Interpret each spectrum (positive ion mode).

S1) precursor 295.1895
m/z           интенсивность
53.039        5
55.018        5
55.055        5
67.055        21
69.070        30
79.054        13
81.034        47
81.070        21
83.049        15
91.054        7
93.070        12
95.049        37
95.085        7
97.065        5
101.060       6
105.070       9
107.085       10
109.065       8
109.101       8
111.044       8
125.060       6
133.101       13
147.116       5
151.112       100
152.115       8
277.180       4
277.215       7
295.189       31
Ion formula C17H27O4+; adduct and structure open. RT 5.3 min.
Assigned peaks: 53.039 C4H5+; 55.018 C3H3O+; 55.055 C4H7+; 67.055 C5H7+; 69.070 C5H9+; 79.054 C6H7+; 81.034 C5H5O+; 81.070 C6H9+; 83.049 C5H7O+; 91.054 C7H7+; 93.070 C7H9+; 95.049 C6H7O+; 95.085 C7H11+; 97.065 C6H9O+ (C11H18O3 lost); 101.060 C5H9O2+ (C12H18O2 lost); 105.070 C8H9+ (C9H18O4 lost); 107.085 C8H11+ (C9H16O4 lost); 109.065 C7H9O+ (C10H18O3 lost); 109.101 C8H13+ (C9H14O4 lost); 111.044 C6H7O2+ (C11H20O2 lost); 125.060 C7H9O2+ (C10H18O2 lost); 133.101 C10H13+ (C7H14O4 lost); 147.116 C11H15+ (C6H12O4 lost); 151.112 C10H15O+ (C7H12O3 lost); 277.180 C17H25O3+ (H2O lost); 295.189 C17H27O4+ (precursor)

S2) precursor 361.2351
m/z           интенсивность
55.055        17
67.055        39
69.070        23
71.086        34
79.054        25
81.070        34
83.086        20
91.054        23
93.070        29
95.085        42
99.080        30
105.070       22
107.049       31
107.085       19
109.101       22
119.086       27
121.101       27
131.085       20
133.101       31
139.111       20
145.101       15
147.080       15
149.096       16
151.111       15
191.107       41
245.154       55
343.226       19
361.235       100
Ion formula C22H33O4+; adduct and structure open. This ion alone may not settle the call. RT 6.1 min.
Assigned peaks: 55.055 C4H7+; 67.055 C5H7+; 69.070 C5H9+; 71.086 C5H11+; 79.054 C6H7+; 81.070 C6H9+; 83.086 C6H11+; 91.054 C7H7+; 93.070 C7H9+; 95.085 C7H11+; 99.080 C6H11O+; 105.070 C8H9+; 107.049 C7H7O+; 107.085 C8H11+; 109.101 C8H13+; 119.086 C9H11+; 121.101 C9H13+; 131.085 C10H11+; 133.101 C10H13+; 139.111 C9H15O+; 145.101 C11H13+; 147.080 C10H11O+; 149.096 C10H13O+; 151.111 C10H15O+; 191.107 C12H15O2+ (C10H18O2 lost); 245.154 C16H21O2+ (C6H12O2 lost); 343.226 C22H31O3+ (H2O lost); 361.235 C22H33O4+ (precursor)

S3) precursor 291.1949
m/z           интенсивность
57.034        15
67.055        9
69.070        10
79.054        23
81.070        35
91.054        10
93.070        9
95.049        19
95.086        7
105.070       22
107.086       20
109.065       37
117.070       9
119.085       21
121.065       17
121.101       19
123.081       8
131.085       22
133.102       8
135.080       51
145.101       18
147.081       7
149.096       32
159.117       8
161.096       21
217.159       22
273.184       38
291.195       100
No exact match. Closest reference: FA 18:3;O2 ([M+H-H2O]+ 293.2111), shifted by -2.0157 (-H2). That gives C18H27O3+. The scaffold is a hypothesis. RT 4.5 min.
Assigned peaks: 57.034 C3H5O+; 67.055 C5H7+; 69.070 C5H9+; 79.054 C6H7+; 81.070 C6H9+; 91.054 C7H7+; 93.070 C7H9+ (C11H18O3 lost); 95.049 C6H7O+ (C12H20O2 lost); 95.086 C7H11+ (C11H16O3 lost); 105.070 C8H9+ (C10H18O3 lost); 107.086 C8H11+ (C10H16O3 lost); 109.065 C7H9O+ (C11H18O2 lost); 117.070 C9H9+ (C9H18O3 lost); 119.085 C9H11+ (C9H16O3 lost); 121.065 C8H9O+ (C10H18O2 lost); 121.101 C9H13+ (C9H14O3 lost); 123.081 C8H11O+ (C10H16O2 lost); 131.085 C10H11+ (C8H16O3 lost); 133.102 C10H13+ (C8H14O3 lost); 135.080 C9H11O+ (C9H16O2 lost); 145.101 C11H13+ (C7H14O3 lost); 147.081 C10H11O+ (C8H16O2 lost); 149.096 C10H13O+ (C8H14O2 lost); 159.117 C12H15+ (C6H12O3 lost); 161.096 C11H13O+ (C7H14O2 lost); 273.184 C18H25O2+ (H2O lost); 291.195 C18H27O3+ (precursor)

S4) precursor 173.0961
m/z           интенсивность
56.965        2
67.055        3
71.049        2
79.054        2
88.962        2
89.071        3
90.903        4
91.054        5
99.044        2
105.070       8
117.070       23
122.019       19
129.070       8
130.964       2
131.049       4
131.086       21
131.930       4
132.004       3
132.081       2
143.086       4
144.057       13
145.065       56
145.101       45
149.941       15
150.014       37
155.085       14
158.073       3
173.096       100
Ion formula C12H13O+; adduct and structure open. RT 4.3 min.
Assigned peaks: 67.055 C5H7+ (C7H6O lost); 79.054 C6H7+ (C6H6O lost); 91.054 C7H7+ (C5H6O lost); 105.070 C8H9+ (C4H4O lost); 117.070 C9H9+ (C3H4O lost); 129.070 C10H9+ (C2H4O lost); 131.049 C9H7O+ (C3H6 lost); 131.086 C10H11+ (C2H2O lost); 143.086 C11H11+ (CH2O lost); 144.057 C10H8O+•; 145.065 C10H9O+ (C2H4 lost); 145.101 C11H13+ (CO lost); 155.085 C12H11+ (H2O lost); 173.096 C12H13O+ (precursor)

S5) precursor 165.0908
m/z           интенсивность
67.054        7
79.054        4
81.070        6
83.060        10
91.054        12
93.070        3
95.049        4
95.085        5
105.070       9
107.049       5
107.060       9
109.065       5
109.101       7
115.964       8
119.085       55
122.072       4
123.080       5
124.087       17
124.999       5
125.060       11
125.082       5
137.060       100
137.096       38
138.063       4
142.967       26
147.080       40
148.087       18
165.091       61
Ion formula C10H13O2+; adduct and structure open. RT 6.1 min.
Assigned peaks: 67.054 C5H7+ (C5H6O2 lost); 79.054 C6H7+ (C4H6O2 lost); 81.070 C6H9+ (C4H4O2 lost); 91.054 C7H7+ (C3H6O2 lost); 95.049 C6H7O+ (C4H6O lost); 95.085 C7H11+ (C3H2O2 lost); 105.070 C8H9+ (C2H4O2 lost); 107.049 C7H7O+ (C3H6O lost); 109.065 C7H9O+ (C3H4O lost); 109.101 C8H13+ (C2O2 lost); 119.085 C9H11+ (CH2O2 lost); 123.080 C8H11O+ (C2H2O lost); 125.060 C7H9O2+ (C3H4 lost); 137.060 C8H9O2+ (C2H4 lost); 137.096 C9H13O+ (CO lost); 147.080 C10H11O+ (H2O lost); 165.091 C10H13O2+ (precursor)

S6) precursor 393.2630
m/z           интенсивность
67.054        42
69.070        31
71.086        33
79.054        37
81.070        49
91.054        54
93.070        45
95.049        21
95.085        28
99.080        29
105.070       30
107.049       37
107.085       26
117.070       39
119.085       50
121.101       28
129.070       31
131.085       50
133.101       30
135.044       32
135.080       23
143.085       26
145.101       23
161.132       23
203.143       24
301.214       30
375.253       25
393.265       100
Ion formula C23H37O5+; adduct and structure open. RT 5.5 min.
Assigned peaks: 67.054 C5H7+; 69.070 C5H9+; 71.086 C5H11+; 79.054 C6H7+; 81.070 C6H9+; 91.054 C7H7+; 93.070 C7H9+; 95.049 C6H7O+; 95.085 C7H11+; 99.080 C6H11O+; 105.070 C8H9+; 107.049 C7H7O+; 107.085 C8H11+; 117.070 C9H9+; 119.085 C9H11+; 121.101 C9H13+; 129.070 C10H9+; 131.085 C10H11+; 133.101 C10H13+; 135.044 C8H7O2+; 135.080 C9H11O+; 143.085 C11H11+; 145.101 C11H13+; 161.132 C12H17+; 203.143 C14H19O+ (C9H18O4 lost); 375.253 C23H35O4+ (H2O lost); 393.265 C23H37O5+ (precursor)

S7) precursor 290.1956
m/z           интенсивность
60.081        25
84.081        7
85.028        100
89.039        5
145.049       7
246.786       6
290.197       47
Fragments are those of a acylcarnitine. Mass fits CAR 7:0;O, C14H27NO5, as [M+H]+. Only the carbons, unsaturation and extra oxygens of the chain are known. RT 2.2 min.
Assigned peaks: 60.081 C3H10N+; 84.081 C5H10N+; 85.028 C4H5O2+; 89.039 C7H5+; 145.049 C6H9O4+ (C8H19NO lost); 290.197 C14H28NO5+ (precursor)

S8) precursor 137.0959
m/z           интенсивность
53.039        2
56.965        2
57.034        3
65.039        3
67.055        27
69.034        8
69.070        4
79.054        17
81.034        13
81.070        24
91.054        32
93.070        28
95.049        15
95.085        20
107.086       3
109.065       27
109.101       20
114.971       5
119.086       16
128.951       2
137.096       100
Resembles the [M+H-H2O]+ spectrum of 6-[(2Z)-pent-2-en-1-yl]oxan-2-one (CCC=CCC1CCCC(=O)O1, m/z 151.1117); the precursor differs by -CH2. Ion formula C9H13O+. Treat the relationship as a lead only. RT 3.5 min.
Assigned peaks: 65.039 C5H5+ (C4H8O lost); 67.055 C5H7+ (C4H6O lost); 69.034 C4H5O+ (C5H8 lost); 79.054 C6H7+ (C3H6O lost); 81.034 C5H5O+ (C4H8 lost); 81.070 C6H9+ (C3H4O lost); 91.054 C7H7+ (C2H6O lost); 93.070 C7H9+ (C2H4O lost); 95.049 C6H7O+ (C3H6 lost); 95.085 C7H11+ (C2H2O lost); 107.086 C8H11+ (CH2O lost); 109.065 C7H9O+ (C2H4 lost); 109.101 C8H13+ (CO lost); 119.086 C9H11+ (H2O lost); 137.096 C9H13O+ (precursor)

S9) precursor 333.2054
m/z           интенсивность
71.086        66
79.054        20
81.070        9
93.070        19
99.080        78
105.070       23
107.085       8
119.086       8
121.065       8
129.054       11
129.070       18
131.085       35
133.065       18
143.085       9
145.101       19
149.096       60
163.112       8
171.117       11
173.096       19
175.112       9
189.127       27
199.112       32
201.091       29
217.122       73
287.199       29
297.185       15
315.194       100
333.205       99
Ion formula C20H29O4+; adduct and structure open. RT 4.6 min.
Assigned peaks: 71.086 C5H11+; 79.054 C6H7+; 81.070 C6H9+; 93.070 C7H9+; 99.080 C6H11O+; 105.070 C8H9+; 107.085 C8H11+; 119.086 C9H11+; 121.065 C8H9O+; 129.054 C6H9O3+; 129.070 C10H9+; 131.085 C10H11+; 133.065 C9H9O+; 143.085 C11H11+ (C9H18O4 lost); 145.101 C11H13+ (C9H16O4 lost); 149.096 C10H13O+ (C10H16O3 lost); 163.112 C11H15O+ (C9H14O3 lost); 171.117 C13H15+ (C7H14O4 lost); 173.096 C12H13O+ (C8H16O3 lost); 175.112 C12H15O+ (C8H14O3 lost); 189.127 C13H17O+ (C7H12O3 lost); 199.112 C14H15O+ (C6H14O3 lost); 201.091 C13H13O2+ (C7H16O2 lost); 217.122 C14H17O2+ (C6H12O2 lost); 287.199 C19H27O2+ (CH2O2 lost); 297.185 C20H25O2+ (2 H2O lost); 315.194 C20H27O3+ (H2O lost); 333.205 C20H29O4+ (precursor)

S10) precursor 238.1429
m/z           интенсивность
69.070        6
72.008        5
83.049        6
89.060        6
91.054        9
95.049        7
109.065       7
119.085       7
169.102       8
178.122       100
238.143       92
Ion C13H20NO3+, likely [M+H]+ of C13H19NO3; structure open. RT 4.7 min.
Assigned peaks: 69.070 C5H9+ (C8H11NO3 lost); 72.008 C2H2NO2+ (C11H18O lost); 83.049 C5H7O+ (C8H13NO2 lost); 91.054 C7H7+ (C6H13NO3 lost); 95.049 C6H7O+ (C7H13NO2 lost); 109.065 C7H9O+ (C6H11NO2 lost); 119.085 C9H11+ (C4H9NO3 lost); 178.122 C11H16NO+ (C2H4O2 lost); 238.143 C13H20NO3+ (precursor)

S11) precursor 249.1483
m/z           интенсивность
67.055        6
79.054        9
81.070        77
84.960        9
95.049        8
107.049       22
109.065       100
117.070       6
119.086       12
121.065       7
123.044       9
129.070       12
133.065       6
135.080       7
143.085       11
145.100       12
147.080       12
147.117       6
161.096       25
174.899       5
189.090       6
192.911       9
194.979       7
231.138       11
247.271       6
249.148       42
Ion formula C15H21O3+; adduct and structure open. RT 4.1 min.
Assigned peaks: 67.055 C5H7+ (C10H14O3 lost); 79.054 C6H7+ (C9H14O3 lost); 81.070 C6H9+ (C9H12O3 lost); 95.049 C6H7O+ (C9H14O2 lost); 107.049 C7H7O+ (C8H14O2 lost); 109.065 C7H9O+ (C8H12O2 lost); 117.070 C9H9+ (C6H12O3 lost); 119.086 C9H11+ (C6H10O3 lost); 121.065 C8H9O+ (C7H12O2 lost); 123.044 C7H7O2+ (C8H14O lost); 129.070 C10H9+ (C5H12O3 lost); 133.065 C9H9O+ (C6H12O2 lost); 135.080 C9H11O+ (C6H10O2 lost); 143.085 C11H11+ (C4H10O3 lost); 145.100 C11H13+ (C4H8O3 lost); 147.080 C10H11O+ (C5H10O2 lost); 147.117 C11H15+ (C4H6O3 lost); 161.096 C11H13O+ (C4H8O2 lost); 231.138 C15H19O2+ (H2O lost); 249.148 C15H21O3+ (precursor)

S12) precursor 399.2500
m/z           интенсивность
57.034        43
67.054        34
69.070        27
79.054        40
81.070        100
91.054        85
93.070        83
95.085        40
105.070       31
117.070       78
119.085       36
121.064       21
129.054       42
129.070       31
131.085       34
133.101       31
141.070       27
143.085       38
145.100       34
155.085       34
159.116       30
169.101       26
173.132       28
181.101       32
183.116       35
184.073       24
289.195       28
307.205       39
Ion formula C25H35O4+; adduct and structure open. RT 5.2 min.
Assigned peaks: 57.034 C3H5O+; 67.054 C5H7+; 69.070 C5H9+; 79.054 C6H7+; 81.070 C6H9+; 91.054 C7H7+; 93.070 C7H9+; 95.085 C7H11+; 105.070 C8H9+; 117.070 C9H9+; 119.085 C9H11+; 121.064 C8H9O+; 129.054 C6H9O3+; 129.070 C10H9+; 131.085 C10H11+; 133.101 C10H13+; 141.070 C11H9+; 143.085 C11H11+; 145.100 C11H13+; 155.085 C12H11+; 159.116 C12H15+; 169.101 C13H13+; 173.132 C13H17+; 181.101 C14H13+; 183.116 C14H15+; 184.073 C9H12O4+•; 289.195 C22H25+ (C3H10O4 lost); 307.205 C22H27O+ (C3H8O3 lost)

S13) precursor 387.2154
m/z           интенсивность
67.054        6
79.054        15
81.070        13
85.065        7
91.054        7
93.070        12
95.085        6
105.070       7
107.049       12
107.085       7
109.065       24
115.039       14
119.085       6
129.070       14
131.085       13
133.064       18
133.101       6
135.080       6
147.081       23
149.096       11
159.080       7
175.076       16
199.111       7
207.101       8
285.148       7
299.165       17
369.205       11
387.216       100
Ion formula C23H31O5+; adduct and structure open. RT 5.3 min.
Assigned peaks: 67.054 C5H7+; 79.054 C6H7+; 81.070 C6H9+; 85.065 C5H9O+; 91.054 C7H7+; 93.070 C7H9+; 95.085 C7H11+; 105.070 C8H9+; 107.049 C7H7O+; 107.085 C8H11+; 109.065 C7H9O+; 115.039 C5H7O3+; 119.085 C9H11+; 129.070 C10H9+; 131.085 C10H11+; 133.064 C9H9O+; 133.101 C10H13+; 135.080 C9H11O+; 147.081 C10H11O+; 149.096 C10H13O+; 159.080 C11H11O+; 175.076 C11H11O2+; 199.111 C14H15O+ (C9H16O4 lost); 207.101 C12H15O3+ (C11H16O2 lost); 285.148 C18H21O3+ (C5H10O2 lost); 299.165 C19H23O3+ (C4H8O2 lost); 369.205 C23H29O4+ (H2O lost); 387.216 C23H31O5+ (precursor)

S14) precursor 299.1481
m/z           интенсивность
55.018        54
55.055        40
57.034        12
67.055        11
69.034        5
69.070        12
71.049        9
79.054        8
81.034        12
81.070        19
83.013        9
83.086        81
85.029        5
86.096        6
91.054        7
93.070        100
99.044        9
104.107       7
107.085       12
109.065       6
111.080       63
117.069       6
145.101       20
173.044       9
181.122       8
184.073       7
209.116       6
Ion formula C15H23O6+; adduct and structure open. RT 3.9 min.
Assigned peaks: 55.018 C3H3O+; 55.055 C4H7+; 57.034 C3H5O+; 67.055 C5H7+; 69.034 C4H5O+; 69.070 C5H9+; 71.049 C4H7O+; 79.054 C6H7+; 81.034 C5H5O+; 81.070 C6H9+; 83.013 C4H3O2+; 83.086 C6H11+; 85.029 C4H5O2+; 91.054 C7H7+; 93.070 C7H9+; 99.044 C5H7O2+; 107.085 C8H11+ (C7H12O6 lost); 109.065 C7H9O+ (C8H14O5 lost); 111.080 C7H11O+ (C8H12O5 lost); 117.069 C9H9+ (C6H14O6 lost); 145.101 C11H13+ (C4H10O6 lost); 173.044 C7H9O5+ (C8H14O lost); 181.122 C11H17O2+ (C4H6O4 lost); 209.116 C12H17O3+ (C3H6O3 lost)

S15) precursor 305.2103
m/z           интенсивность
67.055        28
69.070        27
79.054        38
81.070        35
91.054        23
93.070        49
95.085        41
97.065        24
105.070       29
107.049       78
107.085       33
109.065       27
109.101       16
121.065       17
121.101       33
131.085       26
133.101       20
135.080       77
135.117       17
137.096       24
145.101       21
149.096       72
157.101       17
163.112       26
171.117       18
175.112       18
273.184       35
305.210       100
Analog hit: FA 18:3;O2 | [M+H-H2O]+ | delta +12.0000 | +C. Ion formula C19H29O3+. The scaffold is a hypothesis. RT 6.5 min.
Assigned peaks: 67.055 C5H7+; 69.070 C5H9+; 79.054 C6H7+; 81.070 C6H9+; 91.054 C7H7+; 93.070 C7H9+; 95.085 C7H11+; 97.065 C6H9O+; 105.070 C8H9+; 107.049 C7H7O+ (C12H22O2 lost); 107.085 C8H11+ (C11H18O3 lost); 109.065 C7H9O+ (C12H20O2 lost); 109.101 C8H13+ (C11H16O3 lost); 121.065 C8H9O+ (C11H20O2 lost); 121.101 C9H13+ (C10H16O3 lost); 131.085 C10H11+ (C9H18O3 lost); 133.101 C10H13+ (C9H16O3 lost); 135.080 C9H11O+ (C10H18O2 lost); 135.117 C10H15+ (C9H14O3 lost); 137.096 C9H13O+ (C10H16O2 lost); 145.101 C11H13+ (C8H16O3 lost); 149.096 C10H13O+ (C9H16O2 lost); 157.101 C12H13+ (C7H16O3 lost); 163.112 C11H15O+ (C8H14O2 lost); 171.117 C13H15+ (C6H14O3 lost); 175.112 C12H15O+ (C7H14O2 lost); 305.210 C19H29O3+ (precursor)

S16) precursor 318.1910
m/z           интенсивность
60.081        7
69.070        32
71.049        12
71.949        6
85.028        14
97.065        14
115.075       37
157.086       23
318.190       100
Ion formula C15H28NO6+; adduct and structure open. RT 0.6 min.
Assigned peaks: 60.081 C3H10N+; 69.070 C5H9+; 71.049 C4H7O+; 85.028 C4H5O2+; 97.065 C6H9O+; 115.075 C6H11O2+; 157.086 C8H13O3+ (C7H15NO3 lost); 318.190 C15H28NO6+ (precursor)

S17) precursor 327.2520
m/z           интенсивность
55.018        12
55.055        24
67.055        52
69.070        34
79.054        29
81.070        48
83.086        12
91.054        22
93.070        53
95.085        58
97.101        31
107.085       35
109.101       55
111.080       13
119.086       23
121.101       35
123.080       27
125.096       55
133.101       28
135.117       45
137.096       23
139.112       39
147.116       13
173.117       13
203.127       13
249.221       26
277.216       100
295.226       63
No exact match. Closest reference: FA 18:1;O methyl ester ([M+H-H2O]+ 295.2632), shifted by +31.9898 (+O2). That gives C19H35O4+. The formula is firmer than the structure. RT 5.1 min.
Assigned peaks: 55.055 C4H7+; 67.055 C5H7+; 69.070 C5H9+; 79.054 C6H7+; 81.070 C6H9+; 83.086 C6H11+; 91.054 C7H7+; 93.070 C7H9+; 95.085 C7H11+; 97.101 C7H13+; 107.085 C8H11+; 109.101 C8H13+; 111.080 C7H11O+; 119.086 C9H11+; 121.101 C9H13+; 125.096 C8H13O+; 133.101 C10H13+ (C9H22O4 lost); 135.117 C10H15+ (C9H20O4 lost); 137.096 C9H13O+ (C10H22O3 lost); 139.112 C9H15O+ (C10H20O3 lost); 147.116 C11H15+ (C8H20O4 lost); 277.216 C18H29O2+ (CH6O2 lost); 295.226 C18H31O3+ (CH4O lost)

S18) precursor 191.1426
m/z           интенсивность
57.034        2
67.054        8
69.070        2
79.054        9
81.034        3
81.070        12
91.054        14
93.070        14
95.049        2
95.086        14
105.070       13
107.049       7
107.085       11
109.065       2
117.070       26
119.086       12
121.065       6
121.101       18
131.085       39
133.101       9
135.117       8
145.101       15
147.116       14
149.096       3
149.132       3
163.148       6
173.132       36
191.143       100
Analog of b-Caryophyllene oxide (C=C1CCC2OC2(C)CCC2C1CC2(C)C); mass difference -30.0470, -C2H6. Formula C13H18O, [M+H]+. The link is tentative. RT 6.4 min.
Assigned peaks: 67.054 C5H7+ (C8H12O lost); 69.070 C5H9+ (C8H10O lost); 79.054 C6H7+ (C7H12O lost); 81.034 C5H5O+ (C8H14 lost); 81.070 C6H9+ (C7H10O lost); 91.054 C7H7+ (C6H12O lost); 93.070 C7H9+ (C6H10O lost); 95.049 C6H7O+ (C7H12 lost); 95.086 C7H11+ (C6H8O lost); 105.070 C8H9+ (C5H10O lost); 107.049 C7H7O+ (C6H12 lost); 107.085 C8H11+ (C5H8O lost); 109.065 C7H9O+ (C6H10 lost); 117.070 C9H9+ (C4H10O lost); 119.086 C9H11+ (C4H8O lost); 121.065 C8H9O+ (C5H10 lost); 121.101 C9H13+ (C4H6O lost); 131.085 C10H11+ (C3H8O lost); 133.101 C10H13+ (C3H6O lost); 135.117 C10H15+ (C3H4O lost); 145.101 C11H13+ (C2H6O lost); 147.116 C11H15+ (C2H4O lost); 149.096 C10H13O+ (C3H6 lost); 149.132 C11H17+ (C2H2O lost); 163.148 C12H19+ (CO lost); 173.132 C13H17+ (H2O lost); 191.143 C13H19O+ (precursor)

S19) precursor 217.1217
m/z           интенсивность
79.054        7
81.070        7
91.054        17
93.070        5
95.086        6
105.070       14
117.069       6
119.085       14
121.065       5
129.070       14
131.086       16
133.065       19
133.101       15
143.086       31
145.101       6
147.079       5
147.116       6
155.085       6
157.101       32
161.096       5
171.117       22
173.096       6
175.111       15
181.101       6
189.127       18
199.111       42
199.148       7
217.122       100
Ion formula C14H17O2+; adduct and structure open. RT 5.4 min.
Assigned peaks: 79.054 C6H7+ (C8H10O2 lost); 81.070 C6H9+ (C8H8O2 lost); 91.054 C7H7+ (C7H10O2 lost); 93.070 C7H9+ (C7H8O2 lost); 95.086 C7H11+ (C7H6O2 lost); 105.070 C8H9+ (C6H8O2 lost); 117.069 C9H9+ (C5H8O2 lost); 119.085 C9H11+ (C5H6O2 lost); 121.065 C8H9O+ (C6H8O lost); 129.070 C10H9+ (C4H8O2 lost); 131.086 C10H11+ (C4H6O2 lost); 133.065 C9H9O+ (C5H8O lost); 133.101 C10H13+ (C4H4O2 lost); 143.086 C11H11+ (C3H6O2 lost); 145.101 C11H13+ (C3H4O2 lost); 147.079 C10H11O+ (C4H6O lost); 147.116 C11H15+ (C3H2O2 lost); 155.085 C12H11+ (C2H6O2 lost); 157.101 C12H13+ (C2H4O2 lost); 161.096 C11H13O+ (C3H4O lost); 171.117 C13H15+ (CH2O2 lost); 173.096 C12H13O+ (C2H4O lost); 175.111 C12H15O+ (C2H2O lost); 181.101 C14H13+ (2 H2O lost); 189.127 C13H17O+ (CO lost); 199.111 C14H15O+ (H2O lost); 217.122 C14H17O2+ (precursor)

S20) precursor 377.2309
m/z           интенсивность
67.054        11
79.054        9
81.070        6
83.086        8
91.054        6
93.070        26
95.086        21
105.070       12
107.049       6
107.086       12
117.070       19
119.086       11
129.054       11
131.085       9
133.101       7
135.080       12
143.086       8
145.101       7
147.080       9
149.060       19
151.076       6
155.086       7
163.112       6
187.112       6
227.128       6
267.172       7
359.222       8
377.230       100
Ion formula C22H33O5+; adduct and structure open. RT 4.8 min.
Assigned peaks: 67.054 C5H7+; 79.054 C6H7+; 81.070 C6H9+; 83.086 C6H11+; 91.054 C7H7+; 93.070 C7H9+; 95.086 C7H11+; 105.070 C8H9+; 107.049 C7H7O+; 107.086 C8H11+; 117.070 C9H9+; 119.086 C9H11+; 129.054 C6H9O3+; 131.085 C10H11+; 133.101 C10H13+; 135.080 C9H11O+; 143.086 C11H11+; 145.101 C11H13+; 147.080 C10H11O+; 149.060 C9H9O2+; 151.076 C9H11O2+; 155.086 C12H11+; 163.112 C11H15O+; 187.112 C13H15O+ (C9H18O4 lost); 227.128 C12H19O4+ (C10H14O lost); 359.222 C22H31O4+ (H2O lost); 377.230 C22H33O5+ (precursor)

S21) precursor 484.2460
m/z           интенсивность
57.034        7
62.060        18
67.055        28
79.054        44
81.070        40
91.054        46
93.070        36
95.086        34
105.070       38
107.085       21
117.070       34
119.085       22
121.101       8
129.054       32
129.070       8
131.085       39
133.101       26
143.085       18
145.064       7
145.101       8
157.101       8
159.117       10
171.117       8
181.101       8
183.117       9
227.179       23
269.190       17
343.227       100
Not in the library, but it fragments like LPE 22:6 offset by -42.0470 = -C3H6. Ion C24H39NO7P+, neutral C24H38NO7P. The scaffold is a hypothesis. RT 4.5 min.
Assigned peaks: 67.055 C5H7+; 79.054 C6H7+; 81.070 C6H9+; 91.054 C7H7+; 93.070 C7H9+; 95.086 C7H11+; 105.070 C8H9+; 107.085 C8H11+; 117.070 C9H9+; 119.085 C9H11+; 121.101 C9H13+; 129.054 C6H9O3+; 129.070 C10H9+; 131.085 C10H11+; 133.101 C10H13+; 143.085 C11H11+; 145.101 C11H13+; 157.101 C12H13+; 159.117 C12H15+; 171.117 C13H15+; 183.117 C14H15+; 227.179 C17H23+; 269.190 C19H25O+; 343.227 C22H31O3+ (C2H8NO4P lost)

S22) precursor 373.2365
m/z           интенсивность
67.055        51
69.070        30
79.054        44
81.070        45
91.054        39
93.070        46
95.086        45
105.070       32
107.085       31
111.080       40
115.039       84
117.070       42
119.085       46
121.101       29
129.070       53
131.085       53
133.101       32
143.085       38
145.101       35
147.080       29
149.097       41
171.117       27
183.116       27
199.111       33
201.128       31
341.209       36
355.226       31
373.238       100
Ion formula C23H33O4+; adduct and structure open. RT 5.7 min.
Assigned peaks: 67.055 C5H7+; 69.070 C5H9+; 79.054 C6H7+; 81.070 C6H9+; 91.054 C7H7+; 93.070 C7H9+; 95.086 C7H11+; 105.070 C8H9+; 107.085 C8H11+; 111.080 C7H11O+; 115.039 C5H7O3+; 117.070 C9H9+; 119.085 C9H11+; 121.101 C9H13+; 129.070 C10H9+; 131.085 C10H11+; 133.101 C10H13+; 143.085 C11H11+; 145.101 C11H13+; 147.080 C10H11O+; 149.097 C10H13O+; 171.117 C13H15+; 183.116 C14H15+ (C9H18O4 lost); 199.111 C14H15O+ (C9H18O3 lost); 201.128 C14H17O+ (C9H16O3 lost); 355.226 C23H31O3+ (H2O lost); 373.238 C23H33O4+ (precursor)

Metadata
Source: Mus musculus
Acquired on: Q Exactive
Preparation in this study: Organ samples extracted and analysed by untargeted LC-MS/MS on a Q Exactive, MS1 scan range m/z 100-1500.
Sex: female
Material: heart
Project: ABX 3D Mouse Plates 22-28
Repository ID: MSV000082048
